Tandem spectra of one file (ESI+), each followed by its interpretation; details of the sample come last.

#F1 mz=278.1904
81.0704 13 C6H9+
84.0812 7 C5H10N+
91.0546 33 C7H7+
93.0703 10 C7H9+
95.0495 5
95.0869 10
105.0701 28 C8H9+
107.0497 6
107.0858 12 C8H11+
109.0651 12
109.1014 8 C8H13+
111.0819 5
117.0700 23 C9H9+
119.0855 8 C9H11+
121.1013 9 C9H13+
123.0805 6
125.0961 9
127.1119 5
133.1012 11 C10H13+
135.1167 6 C10H15+
145.1012 7 C11H13+
147.1169 7 C11H15+
149.0232 16
149.0964 5
155.0856 7 C12H11+
159.1166 7 C12H15+
175.1116 7
191.0856 14 C15H11+ (loss of C5H13N)
193.1248 6
205.1041 6
218.1087 6 C17H14+•
219.0566 28
233.1324 38 C18H17+ (loss of C2H7N)
234.1354 11
261.1888 10
278.1899 100 C20H24N+ precursor
Call: Ion formula C20H24N+; adduct and structure open. Confidence 1.00. tR 4.2 min.

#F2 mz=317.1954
79.0546 4
81.0704 9 C6H9+
83.0496 16 C5H7O+
83.0861 4 C6H11+
91.0546 14 C7H7+
93.0702 13 C7H9+
95.0858 14 C7H11+
97.0651 11 C6H9O+
101.0600 84 C5H9O2+
102.0632 6
107.0857 13 C8H11+
109.1013 7 C8H13+
111.0442 100 C6H7O2+
111.0806 7 C7H11O+
111.1169 4
112.0475 8
129.0545 77 C6H9O3+
130.0579 6
133.1015 3
135.1167 46 C10H15+
136.1201 6
147.0649 53 C6H11O4+
147.1167 3
148.0685 4
149.0960 3
153.1272 65 C10H17O+
154.1305 9
171.1376 43 C10H19O2+
172.1410 7
226.2161 9
255.1745 4
273.1840 9
277.1402 4
281.1740 17 C16H25O4+ (loss of 2 H2O)
282.1774 4
299.1842 9 C16H27O5+ (loss of H2O)
Call: Likely formula C16H28O6 ([M+H]+, ion C16H29O6+). Confidence 0.97. tR 4.3 min.

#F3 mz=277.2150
79.0547 15 C6H7+
81.0704 25 C6H9+
91.0546 38 C7H7+
93.0702 23 C7H9+
95.0858 27 C7H11+
99.0444 8 C5H7O2+
99.0817 8
105.0701 35 C8H9+
107.0858 29 C8H11+
109.0649 11 C7H9O+
109.1013 19 C8H13+
111.0807 9 C7H11O+
117.0700 28 C9H9+
119.0856 14 C9H11+
121.1012 22 C9H13+
123.0805 12
125.0961 11
131.0855 9 C10H11+
133.1009 15 C10H13+
135.0805 9 C9H11O+
135.1167 18 C10H15+
137.0959 8 C9H13O+
145.1011 11 C11H13+
147.1166 9 C11H15+
149.0230 23
149.0959 10 C10H13O+
149.1323 15 C11H17+
151.1116 9 C10H15O+
155.0853 9
159.1165 13 C12H15+
171.1377 100 C10H19O2+
172.1410 14
191.0878 13
218.1080 7
233.1323 46
259.1700 8
Call: Ion formula C18H29O2+; adduct and structure open. Confidence 1.00. tR 4.3 min.

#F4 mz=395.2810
81.0704 23 C6H9+
85.0652 31 C5H9O+
93.0703 28 C7H9+
95.0859 29 C7H11+
99.0444 31 C5H7O2+
99.0808 25 C6H11O+
105.0702 18 C8H9+
107.0858 42 C8H11+
109.0650 22 C7H9O+
109.1014 35 C8H13+
121.1013 27 C9H13+
123.0805 39
125.0962 100
127.0754 20 C7H11O2+
127.1118 64 C8H15O+
133.1011 22 C10H13+
135.0804 24 C9H11O+
141.0911 18 C8H13O2+
145.1011 19 C11H13+
147.1166 21 C11H15+
149.0959 27 C10H13O+
151.1116 27 C10H15O+
155.1064 45 C9H15O2+
163.1117 19 C11H15O+
165.1273 35 C11H17O+
169.1221 23 C10H17O2+
173.1322 19 C13H17+
189.1273 31 C13H17O+
191.1430 18 C13H19O+
193.1584 24 C13H21O+
207.1379 21 C13H19O2+
209.1532 27 C13H21O2+
221.1535 31 C14H21O2+
295.2267 29 C18H31O3+
359.2577 30 C23H35O3+ (loss of 2 H2O)
377.2683 43 C23H37O4+ (loss of H2O)
Call: Ion formula C23H39O5+; adduct and structure open. Confidence 0.98. tR 4.1 min.

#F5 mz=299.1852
79.0547 6 C6H7+
81.0703 11 C6H9+
83.0496 25 C5H7O+
83.0860 9 C6H11+
85.0652 3
91.0549 3
93.0703 16 C7H9+
95.0494 4
95.0859 16 C7H11+
97.0651 15 C6H9O+
99.0807 5 C6H11O+
101.0600 91 C5H9O2+
102.0633 5
105.0701 3
107.0494 3
107.0858 16 C8H11+
109.1014 10 C8H13+
111.0442 100 C6H7O2+
111.0805 8 C7H11O+
111.1169 5 C8H15+
112.0475 7
119.0856 4
121.1013 3
125.0962 3
129.0546 68 C6H9O3+
130.0579 4
133.1010 4 C10H13+
135.1167 42 C10H15+
136.1200 6
147.0650 31 C6H11O4+
153.1271 46 C10H17O+
154.1306 5
171.1379 11 C10H19O2+
265.1794 3
281.1740 7 C16H25O4+ (loss of H2O)
299.1822 44 C16H27O5+ precursor
Call: Ion formula C16H27O5+; adduct and structure open. Confidence 1.00. tR 4.3 min.

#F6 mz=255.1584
81.0704 2
83.0861 2
95.0859 6 C7H11+
107.0857 4
109.1014 17 C8H13+
111.0806 4
123.1168 3
125.0961 4
135.0802 4 C9H11O+
135.1167 2
137.0959 6 C9H13O+
139.0751 12 C8H11O2+
149.1323 11 C11H17+
151.1117 2
151.1479 10 C11H19+
153.0906 3
167.1428 7 C11H19O+ (loss of C3H4O3)
175.1479 3
191.1427 4 C13H19O+ (loss of CH2O2 + H2O)
193.1585 4 C13H21O+ (loss of CH2O3)
195.1377 100 C12H19O2+ (loss of C2H4O2)
196.1411 17
237.1480 3
255.1584 11 C14H23O4+ precursor
Call: Ion formula C14H23O4+; adduct and structure open. Confidence 0.99. tR 4.2 min.

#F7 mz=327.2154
79.0555 10
81.0704 19 C6H9+
83.0496 13 C5H7O+
83.0860 15 C6H11+
93.0702 24 C7H9+
95.0497 13 C6H7O+
95.0859 32 C7H11+
97.0653 12 C6H9O+
97.1015 18 C7H13+
99.0445 18 C5H7O2+
99.0808 17 C6H11O+
105.0701 10 C8H9+
107.0858 100 C8H11+
109.0662 13
109.1014 24 C8H13+
111.0807 14 C7H11O+
119.0856 13 C9H11+
121.1013 25 C9H13+
123.0805 18
125.0961 29
137.0596 14 C8H9O2+
139.1116 24 C9H15O+
149.0960 26 C10H13O+
151.1118 13 C10H15O+
155.1064 13 C9H15O2+
157.1221 19 C9H17O2+
163.1115 14 C11H15O+
167.1065 86 C10H15O2+
168.1101 12
173.1194 11
189.1144 11
193.1225 18 C12H17O2+
211.1323 16 C12H19O3+
275.2043 12
291.1947 25 C18H27O3+ (loss of 2 H2O)
293.2098 42
Call: Likely formula C18H30O5 ([M+H]+, ion C18H31O5+). Confidence 0.94. tR 4.2 min.

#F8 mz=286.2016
81.0704 8 C6H9+
83.0862 4
85.0289 6 C4H5O2+
85.0660 3
86.0969 40 C5H12N+
87.1010 3
91.0546 6 C7H7+
93.0703 20 C7H9+
95.0495 4
95.0859 39 C7H11+
96.0901 3
97.0660 3
99.0445 5 C5H7O2+
99.0807 5 C6H11O+
101.0601 4 C5H9O2+
105.0712 3
107.0857 5 C8H11+
109.0660 3
109.1014 21 C8H13+
111.0806 8 C7H11O+
113.0600 5 C6H9O2+
119.0857 16 C9H11+
121.1026 4
125.0962 5
127.1119 4
132.1019 26 C6H14NO2+
133.1041 3
135.1181 3
137.0960 25 C9H13O+
155.1065 100 C9H15O2+
156.1098 13
175.0155 5
184.0753 3
240.1950 4
251.2038 3
268.1950 3
Call: Ion formula C15H28NO4+; adduct and structure open. Confidence 1.00. tR 4.2 min.

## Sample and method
Source given for the study: environmental samples
Acquired on: Q Exactive
Preparation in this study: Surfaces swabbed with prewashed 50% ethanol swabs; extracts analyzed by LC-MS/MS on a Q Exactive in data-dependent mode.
This injection: extract: 50% ethanol swab; setting: roommates apartment; material: surface swab
Title: MS Human Habitat Group 4
Keywords: Room, floor, furniture, environment
Accession: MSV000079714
